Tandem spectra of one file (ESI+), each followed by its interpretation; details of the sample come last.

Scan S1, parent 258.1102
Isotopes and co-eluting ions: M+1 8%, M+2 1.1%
60.0835;12
86.0997;33
98.9870;4
104.1114;100
125.0019;53 C2H6O4P+
166.0645;10 C5H13NO3P+ loss of C3H8O3
184.0755;16 C5H15NO4P+ loss of C3H6O2
ID: [M+H]+ of Glycero-3-phosphocholine (C8H20NO6P); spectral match. OCC(O)COP(=O)([O-])OCC[N+](C)(C)C. tR 366 s.

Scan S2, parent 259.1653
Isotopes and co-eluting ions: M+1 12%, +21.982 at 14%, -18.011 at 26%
96.0838;7
100.0777;9 C5H10NO+
111.0454;6
114.0928;100 C6H12NO+
128.0717;5 C6H10NO2+
214.1463;17
ID: Level 3: related to the [M+H]+ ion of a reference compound, CCCC(=O)NCCCCCC(=O)O, with +C2H3NO (+57.0215 Da). Likely C12H22N2O4, observed as [M+H]+. The link is tentative. tR 346 s.

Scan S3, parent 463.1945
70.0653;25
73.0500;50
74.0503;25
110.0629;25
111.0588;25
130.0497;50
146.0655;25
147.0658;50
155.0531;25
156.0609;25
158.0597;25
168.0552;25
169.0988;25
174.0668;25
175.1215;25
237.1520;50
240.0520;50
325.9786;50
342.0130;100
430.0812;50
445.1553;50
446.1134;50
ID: No annotation. tR 354 s.

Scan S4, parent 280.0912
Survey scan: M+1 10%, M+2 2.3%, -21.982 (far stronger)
60.0835;4
71.0734;3
86.0984;25 C5H12N+
104.1100;81
105.1132;8
114.0928;6
125.0019;4
221.0196;100 C5H11NaO6P+ loss of C3H9N
ID: Putatively Glycero-3-phosphocholine (C8H20NO6P, [M+Na]+): C[N+](C)(C)CCOP(=O)([O-])OCC(O)CO. Class: Lipids and lipid-like molecules / Glycerophospholipids. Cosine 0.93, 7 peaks. tR 366 s.

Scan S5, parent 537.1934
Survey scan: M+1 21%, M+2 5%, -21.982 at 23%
104.1085;16 C5H14NO+
221.0174;10
280.0930;100 C8H20NNaO6P+
ID: Composition C16H40N2NaO12P2+; not identified further. Confidence 0.97. tR 365 s.

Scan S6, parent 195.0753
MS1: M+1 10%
71.0522;4
78.0376;5
92.0526;4
93.0611;15
94.0656;14 C6H8N+
120.0451;78 C7H6NO+ loss of C2H5NO2
149.0717;100 C8H9N2O+ loss of CH2O2
ID: C9H11N2O3+; most likely C9H10N2O3 as [M+H]+. No structure assigned. Class: Carboxylic acids and derivatives. Confidence 0.91. tR 342 s.
Ranked candidates for C9H10N2O3 [M+H]+: 2-[(6-methylpyridine-3-carbonyl)amino]acetic acid, Cc1ccc(C(=O)NCC(=O)O)cn1 (in silico) 0.07; 2-[(2-methylpyridine-3-carbonyl)amino]acetic acid, Cc1ncccc1C(=O)NCC(=O)O (in silico) 0.03; something else 0.90

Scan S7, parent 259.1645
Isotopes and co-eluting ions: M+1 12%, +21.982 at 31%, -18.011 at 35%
96.0812;8 C6H10N+
100.0765;12 C5H10NO+
111.0485;8
114.0930;100 C6H12NO+
214.1466;12
ID: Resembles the [M+H]+ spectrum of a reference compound (CCCC(=O)NCCCCCC(=O)O, m/z 202.1438); the precursor differs by +C2H3NO. Formula C12H22N2O4, [M+H]+. The scaffold is a hypothesis. tR 342 s.

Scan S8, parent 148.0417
44.9826;3
46.9961;18 CH3S+
58.0681;4
59.0758;3
74.0080;100 C2H4NS+ loss of C3H6O2
85.0468;3
88.0245;6
102.0045;9
ID: Composition C5H10NO2S+; not identified further. Another ion of the same compound would help confirm this. Confidence 0.95. tR 350 s.

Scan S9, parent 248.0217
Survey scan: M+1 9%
45.0363;4
84.0866;9
86.0632;5
87.0450;9 C4H7O2+
94.0315;66
108.9981;5
112.0413;8 C5H6NO2+
122.0254;100 C6H4NO2+
140.0387;8
ID: C8H10NO6S+; most likely C8H9NO6S as [M+H]+. No structure assigned. Class: Pyridines and derivatives. Confidence 0.97. tR 351 s.
Ranked candidates for C8H9NO6S [M+H]+: O=C(OCCS(=O)(=O)O)c1cccnc1O (in silico) 0.11; O=C(O)c1cccnc1OCCS(=O)(=O)O (in silico) 0.04; something else 0.85

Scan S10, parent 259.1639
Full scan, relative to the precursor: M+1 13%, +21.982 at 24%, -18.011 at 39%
96.0826;8 C6H10N+
100.0779;15 C5H10NO+
111.0456;8
114.0930;100 C6H12NO+
128.0703;3 C6H10NO2+
214.1447;17
ID: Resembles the [M+H]+ spectrum of a known compound (CCCC(=O)NCCCCCC(=O)O, m/z 202.1438); the precursor differs by +C2H3NO. Formula C12H22N2O4, [M+H]+. The link is tentative. tR 339 s.

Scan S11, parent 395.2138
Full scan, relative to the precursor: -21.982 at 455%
70.0665;1 C4H8N+
221.1136;1 C8H17N2O5+
249.0548;1
264.1234;1 C12H19NNaO4+
267.1696;3 C12H24N2NaO3+
282.1263;1
294.1791;1
377.1935;1
395.2172;100 precursor
ID: C18H32N2NaO6+; most likely C18H32N2O6 as [M+Na]+. No structure assigned. Class: Carboxylic acids and derivatives. Another ion of the same compound would help confirm this. Confidence 0.93. tR 348 s.

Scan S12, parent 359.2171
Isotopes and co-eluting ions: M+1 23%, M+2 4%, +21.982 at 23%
96.0824;4 C6H10N+
100.0764;68 C5H10NO+
101.0600;7 C5H9O2+
112.0889;3
114.0914;100 C6H12NO+
115.0751;3
126.0568;3
146.1215;3
157.0455;4 C2H9N2O6+
188.0914;3
191.0419;5
192.1020;7 C11H14NO2+
196.1312;7
200.1307;3
210.1511;4 C12H20NO2+
214.1423;7
224.1329;4
228.1225;3
242.1357;3
ID: C17H31N2O6+; most likely C17H30N2O6 as [M+H]+. No structure assigned. Class: Carboxylic acids and derivatives. Confidence 0.93. tR 354 s.
Ranked candidates for C17H30N2O6 [M+H]+: O=C(O)CCCCCNC(=O)CCCCC(=O)NCCCCC(=O)O (in silico) 0.15; something else 0.85

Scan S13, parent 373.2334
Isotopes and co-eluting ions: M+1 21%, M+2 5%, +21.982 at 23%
114.0928;100 C6H12NO+
210.1490;12 C12H20NO2+
214.1484;3
224.1287;3
228.1628;3
242.1356;3
ID: C18H33N2O6+; most likely C18H32N2O6 as [M+H]+. No structure assigned. Class: Carboxylic acids and derivatives. Confidence 0.98. tR 346 s.
Ranked candidates for C18H32N2O6 [M+H]+: O=C(O)CCCCCNC(=O)CCCCC(=O)NCCCCCC(=O)O 0.18; O=C(O)CCCCCNC(=O)CCCCCNC(=O)CCCCC(=O)O (in silico) 0.15; something else 0.67

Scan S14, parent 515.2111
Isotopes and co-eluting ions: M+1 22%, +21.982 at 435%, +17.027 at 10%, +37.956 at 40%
104.1085;30 C5H14NO+
258.1105;100 C8H21NO6P+
ID: Composition C16H41N2O12P2+; not identified further. Class: Glycerophospholipids. Confidence 0.95. tR 365 s.

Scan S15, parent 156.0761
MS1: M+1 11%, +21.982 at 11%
56.0503;7 C3H6N+
66.0374;3
68.0521;9
81.0464;11 C4H5N2+ loss of C2H5NO2
82.0566;17
83.0640;74
93.0461;36 C5H5N2+ loss of CH5NO2
95.0630;10
110.0731;100 C5H8N3+ histidine immonium
ID: [M+H]+, C6H9N3O2, NC(Cc1cnc[nH]1)C(=O)O, histidine [level 2]. Belongs to Organic acids and derivatives / Carboxylic acids and derivatives. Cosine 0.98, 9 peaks. tR 362 s.

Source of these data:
Species: Haliotis discus hannai
MS platform: ABI Sciex 5600 TripleTOF
Treatment: 31 °C acute heat for 3 hours
Method: positive ion mode, HILIC
Material: hepatopancreas
Acclimation: 30 °C for 62 days
Sample metadata: heat exposure: group H exposure to 31°C for 3hours; chromatography: HILIC; Acquity UPLC BEH Amide (100 x 2.1mm, 1.7µm)
Project: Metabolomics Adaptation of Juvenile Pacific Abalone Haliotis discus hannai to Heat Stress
